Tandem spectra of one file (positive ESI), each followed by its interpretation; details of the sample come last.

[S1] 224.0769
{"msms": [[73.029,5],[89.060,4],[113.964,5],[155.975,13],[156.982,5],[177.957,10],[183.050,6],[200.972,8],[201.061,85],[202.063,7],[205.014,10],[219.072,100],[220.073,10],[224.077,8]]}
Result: No annotation. RT = 97 s

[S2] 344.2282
{"msms": [[86.060,4],[89.060,100,"C4H9O2+"],[133.086,60,"C6H13O3+"],[168.138,4,"C10H18NO+"],[177.112,16,"C8H17O4+"],[327.201,29,"C14H31O8+ (NH3 lost)"]]}
Result: [M+NH4]+ of C14H30O8: heptaethylene glycol, OCCOCCOCCOCCOCCOCCOCCO. Class: Organooxygen compounds. (p = 0.96). RT = 99 s.
Possible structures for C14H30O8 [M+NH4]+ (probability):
- heptaethylene glycol, OCCOCCOCCOCCOCCOCCOCCO, p=96%
- something else, p=4%

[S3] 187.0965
{"msms": [[55.935,4],[79.054,15,"C6H7+"],[81.070,30,"C6H9+"],[86.060,4],[95.086,40,"C7H11+ (C2H4O4 lost)"],[105.070,14,"C8H9+ (CH6O4 lost)"],[123.080,100,"C8H11O+ (CH2O2 + H2O lost)"],[123.117,4],[124.084,5],[133.065,7,"C9H9O+ (3 H2O lost)"],[141.091,10,"C8H13O2+ (CH2O2 lost)"],[151.075,44,"C9H11O2+ (2 H2O lost)"],[169.086,5,"C9H13O3+ (H2O lost)"],[187.097,3,"precursor"]]}
Result: Ion C9H15O4+, likely [M+H]+ of C9H14O4; structure open. (p = 0.82). RT = 99 s

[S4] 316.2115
{"msms": [[62.060,5,"C2H8NO+"],[81.070,5,"C6H9+"],[102.091,100,"C5H12NO+"],[115.039,4],[123.117,22,"C9H15+"],[128.107,4],[316.212,45,"precursor"]]}
Result: The ion is C16H30NO5+. Class: Fatty Acyls. (p = 0.96). RT = 101 s

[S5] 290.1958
{"msms": [[80.948,38],[93.070,44,"C7H9+"],[101.060,48,"C5H9O2+"],[111.044,24,"C6H7O2+"],[125.096,84,"C8H13O+"],[129.055,50,"C6H9O3+"],[131.085,39,"C10H11+"],[135.080,43,"C9H11O+"],[148.061,24],[173.132,98,"C13H17+"],[191.143,73,"C13H19O+ (CH9NO4 lost)"],[201.127,62,"C14H17O+ (H11NO4 lost)"],[219.137,87,"C14H19O2+ (H9NO3 lost)"],[237.149,100,"C14H21O3+ (2 H2O + NH3 lost)"]]}
Result: The ion is C14H28NO5+. (p = 1.00). RT = 101 s

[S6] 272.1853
{"msms": [[58.066,100,"C3H8N+"],[81.070,9,"C6H9+"],[84.081,7,"C5H10N+"],[115.039,6,"C5H7O3+"],[123.117,27,"C9H15+"],[140.143,10,"C9H18N+"],[272.185,89,"precursor"]]}
Result: The ion is C14H26NO4+. Class: Fatty Acyls. (p = 1.00). RT = 103 s

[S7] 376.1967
{"msms": [[80.948,10],[81.070,9,"C6H9+"],[100.076,4,"C5H10NO+"],[102.091,11,"C5H12NO+"],[116.107,10,"C6H14NO+"],[118.086,100,"C5H12NO2+"],[123.117,33,"C9H15+"],[144.102,5,"C7H14NO2+"],[200.165,35,"C11H22NO2+"]]}
Result: Ion C17H30NO8+, likely [M+H]+ of C17H29NO8; structure open. (p = 0.92). RT = 104 s

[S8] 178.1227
{"msms": [[58.066,19,"C3H8N+"],[73.029,16],[88.022,7],[91.054,13,"C7H7+ (C4H9NO lost)"],[101.060,7],[119.049,47,"C8H7O+ (C3H9N lost)"],[121.028,10],[122.032,3],[128.951,3],[146.961,4],[147.044,3],[155.933,3],[155.974,3],[178.123,100,"precursor"]]}
Result: The ion is C11H16NO+. (p = 1.00). RT = 106 s.
Possible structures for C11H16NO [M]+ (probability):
- trimethyl(phenacyl)azanium, C[N+](C)(C)CC(=O)c1ccccc1, p=40%
- (2-formylphenyl)methyl-trimethylazanium, C[N+](C)(C)Cc1ccccc1C=O, p=14%
- (3-formylphenyl)methyl-trimethylazanium, C[N+](C)(C)Cc1cccc(C=O)c1, p=10%
- (4-formylphenyl)methyl-trimethylazanium, C[N+](C)(C)Cc1ccc(C=O)cc1, p=3%
- something else, p=33%

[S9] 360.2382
{"msms": [[62.060,11,"C2H8NO+"],[81.070,7,"C6H9+"],[84.081,6,"C5H10N+"],[99.044,4,"C5H7O2+"],[102.091,65,"C5H12NO+"],[106.086,5,"C4H12NO2+"],[115.039,5,"C5H7O3+"],[123.117,20,"C9H15+"],[146.118,50,"C7H16NO2+"],[159.065,25,"C7H11O4+"],[220.118,10,"C9H18NO5+"],[260.149,18,"C12H22NO5+"],[360.238,100,"precursor"]]}
Result: Ion C18H34NO6+, likely [M+H]+ of C18H33NO6; structure open. (p = 0.98). RT = 108 s.
Possible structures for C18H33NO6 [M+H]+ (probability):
- COC(=O)CCC(=O)OC1CC(C)(C)N(OCC(C)(C)O)C(C)(C)C1, p=4%
- CC(C)(O)CON1C(C)(C)CC(OC(=O)CCCC(=O)O)CC1(C)C, p=3%
- CC1(C)CC(O)CC(C)(C)N1CCOCCOC(=O)CCCC(=O)O (in silico), p=3%
- something else, p=90%

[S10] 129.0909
{"msms": [[55.055,16,"C4H7+ (C3H6O2 lost)"],[56.965,8],[69.070,100,"C5H9+ (C2H4O2 lost)"],[83.086,38,"C6H11+ (CH2O2 lost)"],[86.007,13],[87.081,8,"C5H11O+ (C2H2O lost)"],[88.953,30],[97.065,6,"C6H9O+ (CH4O lost)"],[100.024,13],[101.025,7],[105.003,12],[106.963,8],[110.032,7],[129.091,14,"precursor"]]}
Result: Ion C7H13O2+, likely [M+H]+ of C7H12O2; structure open. (p = 0.93). RT = 108 s

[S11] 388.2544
{"msms": [[87.044,4,"C4H7O2+"],[89.060,100,"C4H9O2+"],[133.086,64,"C6H13O3+"],[177.112,19,"C8H17O4+"],[371.228,21,"C16H35O9+ (NH3 lost)"]]}
Result: [M+NH4]+ of C16H34O9: Octaethylene glycol, OCCOCCOCCOCCOCCOCCOCCOCCO. Class: Organooxygen compounds. (p = 0.91). RT = 108 s.
Possible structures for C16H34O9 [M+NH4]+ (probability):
- Octaethylene glycol, OCCOCCOCCOCCOCCOCCOCCOCCO, p=91%
- something else, p=9%

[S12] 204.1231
{"msms": [[62.060,9],[79.054,8,"C6H7+"],[81.070,18,"C6H9+"],[95.086,25,"C7H11+"],[105.070,7,"C8H9+ (CH9NO4 lost)"],[123.081,100,"C8H11O+ (CH7NO3 lost)"],[124.084,5],[141.091,36,"C8H13O2+ (CH5NO2 lost)"],[151.076,28,"C9H11O2+ (2 H2O + NH3 lost)"],[159.084,4],[169.086,33,"C9H13O3+ (H2O + NH3 lost)"],[187.097,76,"C9H15O4+ (NH3 lost)"],[188.100,4]]}
Result: The ion is C9H18NO4+. (p = 1.00). RT = 109 s

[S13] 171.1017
{"msms": [[55.055,14,"C4H7+"],[57.034,15,"C3H5O+"],[69.070,21,"C5H9+"],[72.045,19],[83.086,35,"C6H11+ (C3H4O3 lost)"],[88.953,30],[89.071,30],[93.070,31,"C7H9+ (C2H6O3 lost)"],[107.086,42,"C8H11+ (CH2O2 + H2O lost)"],[111.080,100,"C7H11O+ (C2H4O2 lost)"],[125.096,76,"C8H13O+ (CH2O2 lost)"],[130.967,20],[148.977,52],[153.091,37,"C9H13O2+ (H2O lost)"]]}
Result: Ion C9H15O3+, likely [M+H]+ of C9H14O3; structure open. (p = 0.91). RT = 112 s

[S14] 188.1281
{"msms": [[55.055,9,"C4H7+"],[69.070,14,"C5H9+"],[83.086,28,"C6H11+"],[93.070,20,"C7H9+ (C2H9NO3 lost)"],[97.101,12,"C7H13+ (C2H5NO3 lost)"],[107.086,27,"C8H11+ (CH7NO3 lost)"],[109.101,7,"C8H13+ (CH5NO3 lost)"],[111.081,100,"C7H11O+ (C2H7NO2 lost)"],[125.096,98,"C8H13O+ (CH5NO2 lost)"],[135.081,9,"C9H11O+ (2 H2O + NH3 lost)"],[142.123,14],[153.091,63,"C9H13O2+ (H2O + NH3 lost)"],[170.117,37,"C9H16NO2+ (H2O lost)"],[171.102,25,"C9H15O3+ (NH3 lost)"]]}
Result: The ion is C9H18NO3+. Class: Lactones. (p = 1.00). RT = 113 s

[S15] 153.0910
{"msms": [[55.018,9,"C3H3O+ (C6H10O lost)"],[65.039,9,"C5H5+ (C4H8O2 lost)"],[79.054,8,"C6H7+ (C3H6O2 lost)"],[93.070,79,"C7H9+ (C2H4O2 lost)"],[102.022,16],[107.001,9],[107.086,15,"C8H11+ (CH2O2 lost)"],[111.044,46,"C6H7O2+ (C3H6 lost)"],[111.080,100,"C7H11O+ (C2H2O lost)"],[118.046,10],[125.060,31,"C7H9O2+ (C2H4 lost)"],[125.096,15,"C8H13O+ (CO lost)"],[130.017,25],[153.091,17,"precursor"]]}
Result: The ion is C9H13O2+. (p = 1.00). RT = 114 s

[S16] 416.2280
{"msms": [[81.070,13,"C6H9+"],[84.081,9,"C5H10N+"],[99.044,5,"C5H7O2+"],[102.091,9,"C5H12NO+"],[115.039,9,"C5H7O3+"],[123.117,46,"C9H15+"],[145.050,20,"C6H9O4+"],[159.065,17,"C7H11O4+"],[162.076,4,"C6H12NO4+"],[202.107,100,"C9H16NO4+"],[203.111,5],[216.123,70,"C10H18NO4+"],[217.127,4],[416.228,51,"precursor"]]}
Result: Ion C20H34NO8+, likely [M+H]+ of C20H33NO8; structure open. (p = 0.95). RT = 116 s

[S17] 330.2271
{"msms": [[76.076,9,"C3H10NO+"],[81.070,7,"C6H9+"],[84.081,5,"C5H10N+"],[102.091,5,"C5H12NO+"],[115.039,5,"C5H7O3+"],[116.107,100,"C6H14NO+"],[117.110,3],[123.117,26,"C9H15+"],[142.123,4,"C8H16NO+"],[330.227,44,"precursor"]]}
Result: Ion C17H32NO5+, likely [M+H]+ of C17H31NO5; structure open. Class: Fatty Acyls. (p = 0.97). RT = 116 s.
Possible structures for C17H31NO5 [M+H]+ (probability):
- COCCN1C(C)(C)CC(OC(=O)CCCC(=O)O)CC1(C)C (in silico), p=9%
- COCCN1C(C)(C)CC(OC(=O)CCC(=O)OC)CC1(C)C (in silico), p=6%
- something else, p=85%

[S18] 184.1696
{"msms": [[57.070,7,"C4H9+"],[62.060,71,"C2H8NO+"],[67.055,7,"C5H7+"],[81.070,60,"C6H9+"],[84.960,16],[95.086,17,"C7H11+ (C4H11NO lost)"],[102.970,3],[107.086,3],[117.980,3],[121.101,7,"C9H13+ (C2H9NO lost)"],[123.117,100,"C9H15+ (C2H7NO lost)"],[124.120,6],[143.997,4],[184.170,7,"precursor"]]}
Result: The ion is C11H22NO+. (p = 0.99). RT = 116 s

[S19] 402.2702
{"msms": [[80.948,4],[87.044,4,"C4H7O2+"],[89.060,100,"C4H9O2+"],[133.086,72,"C6H13O3+"],[177.112,16,"C8H17O4+"],[191.127,5,"C9H19O4+"],[202.108,10,"C9H16NO4+"],[385.243,10,"C17H37O9+ (NH3 lost)"]]}
Result: Ion C17H40NO9+, likely [M+NH4]+ of C17H36O9; structure open. Class: Organooxygen compounds. (p = 0.97). RT = 118 s.
Possible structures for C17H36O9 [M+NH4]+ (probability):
- COCCOCCOCCOCCOCCOCCOCCOCCO, p=23%
- OCCOCCOCCOCCCOCCOCCOCCOCCO (in silico), p=6%
- OCCOCCOCCCOCCOCCOCCOCCOCCO (in silico), p=3%
- something else, p=68%

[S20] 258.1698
{"msms": [[58.066,5],[81.070,29,"C6H9+"],[95.086,6,"C7H11+"],[102.091,5],[123.117,100,"C9H15+"],[213.043,17],[217.036,13],[217.073,10],[231.054,33],[235.047,25],[235.084,6],[249.064,10],[253.059,6],[258.169,13,"precursor"]]}
Result: Ion C13H24NO4+, likely [M+NH4]+ of C13H20O4; structure open. (p = 0.93). RT = 119 s

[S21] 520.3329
{"msms": [[87.044,9,"C4H7O2+"],[89.060,100,"C4H9O2+"],[133.086,59,"C6H13O3+"],[177.112,16,"C8H17O4+"],[503.306,4,"C22H47O12+ (NH3 lost)"]]}
Result: [M+NH4]+ of undecaethylene glycol (C22H46O12); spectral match. OCCOCCOCCOCCOCCOCCOCCOCCOCCOCCOCCO. RT = 121 s

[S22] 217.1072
{"msms": [[55.055,10,"C4H7+"],[83.049,18,"C5H7O+"],[85.065,4],[89.060,17,"C4H9O2+"],[101.060,17,"C5H9O2+"],[111.044,71,"C6H7O2+"],[127.075,5,"C7H11O2+ (C3H6O3 lost)"],[129.055,23,"C6H9O3+ (C4H8O2 lost)"],[155.070,100,"C8H11O3+ (C2H6O2 lost)"],[156.074,5],[173.081,96,"C8H13O4+ (C2H4O lost)"],[174.084,4],[199.097,10,"C10H15O4+ (H2O lost)"],[217.107,65,"precursor"]]}
Result: The ion is C10H17O5+. (p = 0.99). RT = 123 s

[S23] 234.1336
{"msms": [[83.049,3],[89.060,6,"C4H9O2+"],[101.060,5,"C5H9O2+"],[111.044,24,"C6H7O2+"],[129.055,8,"C6H9O3+"],[155.070,35,"C8H11O3+ (C2H9NO2 lost)"],[173.081,53,"C8H13O4+ (C2H7NO lost)"],[199.097,7,"C10H15O4+ (H2O + NH3 lost)"],[217.107,100,"C10H17O5+ (NH3 lost)"],[218.111,6]]}
Result: The ion is C10H20NO5+. (p = 1.00). RT = 124 s

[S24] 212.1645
{"msms": [[67.055,12,"C5H7+"],[71.049,21,"C4H7O+"],[81.070,8,"C6H9+"],[83.086,9,"C6H11+"],[87.044,12,"C4H7O2+"],[93.070,9,"C7H9+"],[97.065,100,"C6H9O+"],[107.086,12,"C8H11+"],[109.101,22,"C8H13+"],[149.133,9,"C11H17+ (CH5NO2 lost)"],[151.112,11,"C10H15O+ (C2H7NO lost)"],[177.128,8,"C12H17O+ (H2O + NH3 lost)"],[195.138,50,"C12H19O2+ (NH3 lost)"],[212.165,51,"precursor"]]}
Result: The ion is C12H22NO2+. (p = 0.99). RT = 124 s

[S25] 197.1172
{"msms": [[74.931,27],[93.070,14,"C7H9+"],[107.086,38,"C8H11+ (C3H6O3 lost)"],[128.977,12],[133.101,40,"C10H13+ (CH2O2 + H2O lost)"],[133.968,26],[135.117,61,"C10H15+ (CH2O3 lost)"],[137.096,25,"C9H13O+ (C2H4O2 lost)"],[150.991,12],[151.112,12,"C10H15O+ (CH2O2 lost)"],[151.979,16],[161.096,30,"C11H13O+ (2 H2O lost)"],[179.107,100,"C11H15O2+ (H2O lost)"],[197.117,73,"precursor"]]}
Result: Tentative: Loliolide (C11H16O3, [M+H]+), CC1(C)CC(O)CC2(C)OC(=O)C=C12, or a close isomer. RT = 124 s

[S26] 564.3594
{"msms": [[87.044,11,"C4H7O2+"],[89.060,100,"C4H9O2+"],[131.070,4,"C6H11O3+"],[133.086,63,"C6H13O3+"],[177.112,17,"C8H17O4+"],[547.332,4,"C24H51O13+ (NH3 lost)"]]}
Result: dodecaethylene glycol, C24H50O13, [M+NH4]+, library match (level 2). SMILES OCCOCCOCCOCCOCCOCCOCCOCCOCCOCCOCCOCCO. RT = 126 s

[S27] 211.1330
{"msms": [[81.034,7,"C5H5O+"],[81.070,6,"C6H9+"],[107.086,8,"C8H11+"],[119.086,19,"C9H11+ (C3H8O3 lost)"],[121.101,6,"C9H13+ (C3H6O3 lost)"],[123.081,11,"C8H11O+ (C4H8O2 lost)"],[123.117,11,"C9H15+ (C3H4O3 lost)"],[147.117,32,"C11H15+ (CH2O2 + H2O lost)"],[151.112,100,"C10H15O+ (C2H4O2 lost)"],[165.128,8,"C11H17O+ (CH2O2 lost)"],[175.112,13,"C12H15O+ (2 H2O lost)"],[193.050,7],[193.122,23,"C12H17O2+ (H2O lost)"],[211.132,9,"precursor"]]}
Result: Ion C12H19O3+, likely [M+H]+ of C12H18O3; structure open. (p = 0.84). RT = 126 s

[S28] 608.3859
{"msms": [[87.044,13,"C4H7O2+"],[89.060,100,"C4H9O2+"],[131.070,3],[133.086,61,"C6H13O3+"],[177.112,17,"C8H17O4+"]]}
Result: Tentative: HO-PEG13-OH (C26H54O14, [M+NH4]+), OCCOCCOCCOCCOCCOCCOCCOCCOCCOCCOCCOCCOCCO, or a close isomer. RT = 129 s

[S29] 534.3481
{"msms": [[87.044,19,"C4H7O2+"],[89.060,100,"C4H9O2+"],[118.007,3],[133.086,76,"C6H13O3+"],[177.113,20,"C8H17O4+"]]}
Result: Ion C23H52NO12+, likely [M+NH4]+ of C23H48O12; structure open. Class: Organooxygen compounds. (p = 0.99). RT = 130 s.
Possible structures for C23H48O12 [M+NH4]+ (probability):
- CC(O)COCCOCCOCCOCCOCCOCCOCCOCCOCCOCCO, p=30%
- COCCOCCOCCOCCOCCOCCOCCOCCOCCOCCOCCO, p=28%
- OCCCOCCOCCOCCOCCOCCOCCOCCOCCOCCOCCO, p=12%
- CC(CO)OCCOCCOCCOCCOCCOCCOCCOCCOCCOCCO (in silico), p=3%
- something else, p=27%

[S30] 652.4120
{"msms": [[87.044,16,"C4H7O2+"],[89.060,100,"C4H9O2+"],[131.070,5,"C6H11O3+"],[133.086,61,"C6H13O3+"],[177.112,16,"C8H17O4+"]]}
Result: Level 3: C28H58O15 | [M+NH4]+ | HO-PEG14-OH or isomer | OCCOCCOCCOCCOCCOCCOCCOCCOCCOCCOCCOCCOCCOCCO. RT = 132 s

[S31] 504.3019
{"msms": [[59.050,16,"C3H7O+"],[87.044,35,"C4H7O2+"],[89.060,100,"C4H9O2+"],[102.091,14],[103.075,6,"C5H11O2+"],[113.059,3],[117.055,35,"C5H9O3+"],[131.070,8,"C6H11O3+"],[133.086,57,"C6H13O3+"],[147.102,6,"C7H15O3+"],[161.081,4],[175.096,5,"C8H15O4+"],[177.112,17,"C8H17O4+"]]}
Result: Ion C21H46NO12+, likely [M+NH4]+ of C21H42O12; structure open. Class: Carboxylic acids and derivatives. (p = 0.94). RT = 133 s.
Possible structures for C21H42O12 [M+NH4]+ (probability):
- O=C(O)CCOCCOCCOCCOCCOCCOCCOCCOCCOCCO, p=14%
- COC(=O)COCCOCCOCCOCCOCCOCCOCCOCCOCCO, p=7%
- something else, p=79%

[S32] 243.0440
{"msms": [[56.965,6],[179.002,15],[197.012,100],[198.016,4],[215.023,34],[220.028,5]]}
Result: Unknown. RT = 133 s

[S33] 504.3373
{"msms": [[59.050,10,"C3H7O+"],[80.948,5],[87.044,14,"C4H7O2+"],[89.060,100,"C4H9O2+"],[101.060,4],[102.091,40],[103.075,7,"C5H11O2+"],[123.117,5,"C9H15+"],[131.070,3],[133.086,66,"C6H13O3+"],[147.102,7,"C7H15O3+"],[177.112,15,"C8H17O4+"],[191.128,4,"C9H19O4+"]]}
Result: The ion is C22H50NO11+. (p = 0.97). RT = 134 s

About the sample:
Source given for the study: environmental samples
Acquired on: Q Exactive
Study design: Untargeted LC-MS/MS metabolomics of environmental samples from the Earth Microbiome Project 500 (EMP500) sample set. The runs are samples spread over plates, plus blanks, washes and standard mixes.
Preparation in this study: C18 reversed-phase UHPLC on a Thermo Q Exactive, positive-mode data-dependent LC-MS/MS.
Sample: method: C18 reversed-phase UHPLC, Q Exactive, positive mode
Data set: EMP 500 Metabolomics
Repository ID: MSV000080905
